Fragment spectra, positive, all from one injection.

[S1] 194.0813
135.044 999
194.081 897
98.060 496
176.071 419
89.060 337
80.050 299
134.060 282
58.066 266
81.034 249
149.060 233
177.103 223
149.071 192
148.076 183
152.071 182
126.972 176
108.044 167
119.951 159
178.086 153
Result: Ion formula C10H12NO3+; adduct and structure open. Confidence 0.99. RT = 8 s.
Assigned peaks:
m/z 58.066 C3H8N+ (loss of C7H4O3)
m/z 80.050 C5H6N+ (loss of C5H6O3)
m/z 81.034 C5H5O+ (loss of C5H7NO2)
m/z 89.060 C4H9O2+ (loss of C6H3NO)
m/z 98.060 C5H8NO+ (loss of C5H4O2)
m/z 108.044 C6H6NO+ (loss of C4H6O2)
m/z 134.060 C8H8NO+ (loss of C2H4O2)
m/z 135.044 C8H7O2+ (loss of C2H5NO)
m/z 148.076 C9H10NO+ (loss of CH2O2)
m/z 149.060 C9H9O2+ (loss of CH3NO)
m/z 152.071 C8H10NO2+ (loss of C2H2O)
m/z 176.071 C10H10NO2+ (loss of H2O)
m/z 194.081 C10H12NO3+ precursor

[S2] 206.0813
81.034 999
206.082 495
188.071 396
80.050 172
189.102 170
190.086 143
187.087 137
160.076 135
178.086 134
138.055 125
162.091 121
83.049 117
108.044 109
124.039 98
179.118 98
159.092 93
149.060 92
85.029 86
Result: Ion formula C11H12NO3+; adduct and structure open. Confidence 1.00. RT = 7 s.
Assigned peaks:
m/z 80.050 C5H6N+ (loss of C6H6O3)
m/z 81.034 C5H5O+ (loss of C6H7NO2)
m/z 83.049 C5H7O+ (loss of C6H5NO2)
m/z 85.029 C4H5O2+ (loss of C7H7NO)
m/z 108.044 C6H6NO+ (loss of C5H6O2)
m/z 124.039 C6H6NO2+ (loss of C5H6O)
m/z 138.055 C7H8NO2+ (loss of C4H4O)
m/z 149.060 C9H9O2+ (loss of C2H3NO)
m/z 160.076 C10H10NO+ (loss of CH2O2)
m/z 162.091 C10H12NO+ (loss of CO2)
m/z 178.086 C10H12NO2+ (loss of CO)
m/z 188.071 C11H10NO2+ (loss of H2O)
m/z 206.082 C11H12NO3+ precursor

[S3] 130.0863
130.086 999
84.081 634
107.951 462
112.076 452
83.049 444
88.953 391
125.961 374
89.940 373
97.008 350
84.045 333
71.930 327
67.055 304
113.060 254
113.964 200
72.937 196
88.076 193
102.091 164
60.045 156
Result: Ion formula C6H12NO2+; adduct and structure open. Confidence 0.99. RT = 7 s.
Assigned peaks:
m/z 60.045 C2H6NO+ (loss of C4H6O)
m/z 67.055 C5H7+ (loss of CH5NO2)
m/z 83.049 C5H7O+ (loss of CH5NO)
m/z 84.045 C4H6NO+ (loss of C2H6O)
m/z 84.081 C5H10N+ (loss of CH2O2)
m/z 88.076 C4H10NO+ (loss of C2H2O)
m/z 102.091 C5H12NO+ (loss of CO)
m/z 112.076 C6H10NO+ (loss of H2O)
m/z 113.060 C6H9O2+ (loss of NH3)
m/z 130.086 C6H12NO2+ precursor
Candidates, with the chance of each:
Afegostat, OCC1CNCC(O)C1O as [M+H-H2O]+ 0.26
Nipecotic acid, O=C(O)C1CCCNC1 as [M+H]+ 0.19
3-amino-2,2-dimethylcyclopropane-1-carboxylic acid, CC1(C)C(N)C1C(=O)O as [M+H]+ 0.07
other 0.48

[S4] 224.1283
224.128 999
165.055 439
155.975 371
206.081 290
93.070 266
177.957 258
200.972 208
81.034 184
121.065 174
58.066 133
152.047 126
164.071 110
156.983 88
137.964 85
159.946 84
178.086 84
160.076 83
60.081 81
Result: Ion formula C12H18NO3+; adduct and structure open. Confidence 1.00. RT = 7 s.
Assigned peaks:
m/z 58.066 C3H8N+ (loss of C9H10O3)
m/z 60.081 C3H10N+ (loss of C9H8O3)
m/z 81.034 C5H5O+ (loss of C7H13NO2)
m/z 93.070 C7H9+ (loss of C5H9NO3)
m/z 121.065 C8H9O+ (loss of C4H9NO2)
m/z 152.047 C8H8O3+•
m/z 160.076 C10H10NO+ (loss of C2H8O2)
m/z 164.071 C9H10NO2+ (loss of C3H8O)
m/z 165.055 C9H9O3+ (loss of C3H9N)
m/z 178.086 C10H12NO2+ (loss of C2H6O)
m/z 224.128 C12H18NO3+ precursor

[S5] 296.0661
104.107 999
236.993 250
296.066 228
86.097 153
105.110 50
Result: C8H20NO6P, seen as [M+K]+; assigned to Glycero-3-phosphocholine, C[N+](C)(C)CCOP(=O)([O-])OCC(O)CO. Likely class: Glycerophospholipids. Confidence 0.95. RT = 15 s.
Assigned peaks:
m/z 86.097 C5H12N+
m/z 104.107 C5H14NO+ choline
m/z 236.993 C5H11KO6P+ (loss of C3H9N)
m/z 296.066 C8H20KNO6P+ precursor
Candidates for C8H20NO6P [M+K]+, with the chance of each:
Glycero-3-phosphocholine, C[N+](C)(C)CCOP(=O)([O-])OCC(O)CO 0.95
other 0.05

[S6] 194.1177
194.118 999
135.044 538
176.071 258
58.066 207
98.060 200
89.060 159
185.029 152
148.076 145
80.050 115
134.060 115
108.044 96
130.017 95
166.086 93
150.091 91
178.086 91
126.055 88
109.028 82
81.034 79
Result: Ion formula C11H16NO2+; adduct and structure open. Confidence 0.96. RT = 12 s.
Assigned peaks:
m/z 58.066 C3H8N+ (loss of C8H8O2)
m/z 80.050 C5H6N+ (loss of C6H10O2)
m/z 81.034 C5H5O+ (loss of C6H11NO)
m/z 98.060 C5H8NO+ (loss of C6H8O)
m/z 108.044 C6H6NO+ (loss of C5H10O)
m/z 109.028 C6H5O2+ (loss of C5H11N)
m/z 126.055 C6H8NO2+ (loss of C5H8)
m/z 134.060 C8H8NO+ (loss of C3H8O)
m/z 135.044 C8H7O2+ (loss of C3H9N)
m/z 148.076 C9H10NO+ (loss of C2H6O)
m/z 150.091 C9H12NO+ (loss of C2H4O)
m/z 166.086 C9H12NO2+ (loss of C2H4)
m/z 178.086 C10H12NO2+ (loss of CH4)
m/z 194.118 C11H16NO2+ precursor
Candidates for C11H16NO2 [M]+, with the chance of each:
(3-carboxyphenyl)methyl-trimethylazanium, C[N+](C)(C)Cc1cccc(C(=O)O)c1 0.08
(4-carboxyphenyl)methyl-trimethylazanium, C[N+](C)(C)Cc1ccc(C(=O)O)cc1 0.04
other 0.88

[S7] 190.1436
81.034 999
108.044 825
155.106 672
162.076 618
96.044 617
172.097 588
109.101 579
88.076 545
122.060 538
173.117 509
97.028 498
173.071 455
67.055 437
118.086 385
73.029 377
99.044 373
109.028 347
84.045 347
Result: Ion formula C9H20NO3+; adduct and structure open. Confidence 0.94. RT = 11 s.
Assigned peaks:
m/z 67.055 C5H7+ (loss of C4H13NO3)
m/z 73.029 C3H5O2+ (loss of C6H15NO)
m/z 81.034 C5H5O+ (loss of C4H15NO2)
m/z 97.028 C5H5O2+ (loss of C4H15NO)
m/z 99.044 C5H7O2+ (loss of C4H13NO)
m/z 109.101 C8H13+ (loss of CH7NO3)
m/z 155.106 C9H15O2+ (loss of H2O + NH3)
m/z 173.117 C9H17O3+ (loss of NH3)

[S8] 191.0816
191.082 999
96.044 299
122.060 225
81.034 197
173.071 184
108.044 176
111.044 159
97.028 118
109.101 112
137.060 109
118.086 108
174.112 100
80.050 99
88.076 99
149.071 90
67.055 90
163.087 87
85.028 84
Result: Ion formula C10H11N2O2+; adduct and structure open. Confidence 1.00. RT = 8 s.
Assigned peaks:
m/z 67.055 C5H7+ (loss of C5H4N2O2)
m/z 80.050 C5H6N+ (loss of C5H5NO2)
m/z 81.034 C5H5O+ (loss of C5H6N2O)
m/z 85.028 C4H5O2+ (loss of C6H6N2)
m/z 96.044 C5H6NO+ (loss of C5H5NO)
m/z 97.028 C5H5O2+ (loss of C5H6N2)
m/z 108.044 C6H6NO+ (loss of C4H5NO)
m/z 111.044 C6H7O2+ (loss of C4H4N2)
m/z 122.060 C7H8NO+ (loss of C3H3NO)
m/z 137.060 C8H9O2+ (loss of C2H2N2)
m/z 149.071 C8H9N2O+ (loss of C2H2O)
m/z 163.087 C9H11N2O+ (loss of CO)
m/z 173.071 C10H9N2O+ (loss of H2O)
m/z 191.082 C10H11N2O2+ precursor

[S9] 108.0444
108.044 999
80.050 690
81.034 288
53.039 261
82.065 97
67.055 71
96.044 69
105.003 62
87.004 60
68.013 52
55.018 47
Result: Ion formula C6H6NO+; adduct and structure open. Confidence 0.99. RT = 3 s.
Assigned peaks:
m/z 53.039 C4H5+ (loss of C2HNO)
m/z 55.018 C3H3O+ (loss of C3H3N)
m/z 68.013 C3H2NO+ (loss of C3H4)
m/z 80.050 C5H6N+ (loss of CO)
m/z 81.034 C5H5O+ (loss of HCN)
m/z 108.044 C6H6NO+ precursor
Candidates, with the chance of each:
3-amino-4-hydroxycyclohexa-2,5-dien-1-one, NC1=CC(=O)C=CC1O as [M+H-H2O]+ 0.18
Pyridine-3-carbaldehyde, O=Cc1cccnc1 as [M+H]+ 0.05
other 0.77

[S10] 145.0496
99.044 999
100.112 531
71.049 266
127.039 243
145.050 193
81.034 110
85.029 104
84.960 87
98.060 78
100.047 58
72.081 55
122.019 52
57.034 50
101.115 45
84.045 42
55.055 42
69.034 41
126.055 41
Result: Ion formula C6H9O4+; adduct and structure open. Confidence 1.00. RT = 3 s.
Assigned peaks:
m/z 55.055 C4H7+ (loss of C2H2O4)
m/z 57.034 C3H5O+ (loss of C3H4O3)
m/z 69.034 C4H5O+ (loss of C2H4O3)
m/z 71.049 C4H7O+ (loss of C2H2O3)
m/z 81.034 C5H5O+ (loss of CH2O2 + H2O)
m/z 85.029 C4H5O2+ (loss of C2H4O2)
m/z 99.044 C5H7O2+ (loss of CH2O2)
m/z 127.039 C6H7O3+ (loss of H2O)
m/z 145.050 C6H9O4+ precursor

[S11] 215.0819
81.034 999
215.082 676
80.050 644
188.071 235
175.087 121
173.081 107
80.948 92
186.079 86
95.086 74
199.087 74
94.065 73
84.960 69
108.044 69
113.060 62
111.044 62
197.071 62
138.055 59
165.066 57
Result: Ion formula C12H11N2O2+; adduct and structure open. Confidence 0.98. RT = 7 s.
Assigned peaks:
m/z 80.050 C5H6N+ (loss of C7H5NO2)
m/z 81.034 C5H5O+ (loss of C7H6N2O)
m/z 94.065 C6H8N+ (loss of C6H3NO2)
m/z 108.044 C6H6NO+ (loss of C6H5NO)
m/z 111.044 C6H7O2+ (loss of C6H4N2)
m/z 138.055 C7H8NO2+ (loss of C5H3N)
m/z 165.066 C8H9N2O2+ (loss of C4H2)
m/z 188.071 C11H10NO2+ (loss of HCN)
m/z 197.071 C12H9N2O+ (loss of H2O)
m/z 215.082 C12H11N2O2+ precursor

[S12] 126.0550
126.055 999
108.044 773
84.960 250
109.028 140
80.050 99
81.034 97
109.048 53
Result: C6H8NO2+; most likely C6H7NO2 as [M+H]+. No structure assigned. Likely class: Phenols. Confidence 0.96. RT = 8 s.
Assigned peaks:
m/z 80.050 C5H6N+ (loss of CH2O2)
m/z 81.034 C5H5O+ (loss of CH3NO)
m/z 108.044 C6H6NO+ (loss of H2O)
m/z 109.028 C6H5O2+ (loss of NH3)
m/z 126.055 C6H8NO2+ precursor
Candidates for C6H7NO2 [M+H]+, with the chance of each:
4-aminobenzene-1,3-diol, Nc1ccc(O)cc1O 0.06
4-Aminocatechol, Nc1ccc(O)c(O)c1 0.06
3-aminobenzene-1,2-diol, Nc1cccc(O)c1O 0.06
2-aminobenzene-1,3-diol, Nc1c(O)cccc1O 0.05
aminohydroquinone, Nc1cc(O)ccc1O 0.04
other 0.73

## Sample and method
Organism or sample type: Homo sapiens
Acquired on: Q Exactive
Material: human milk
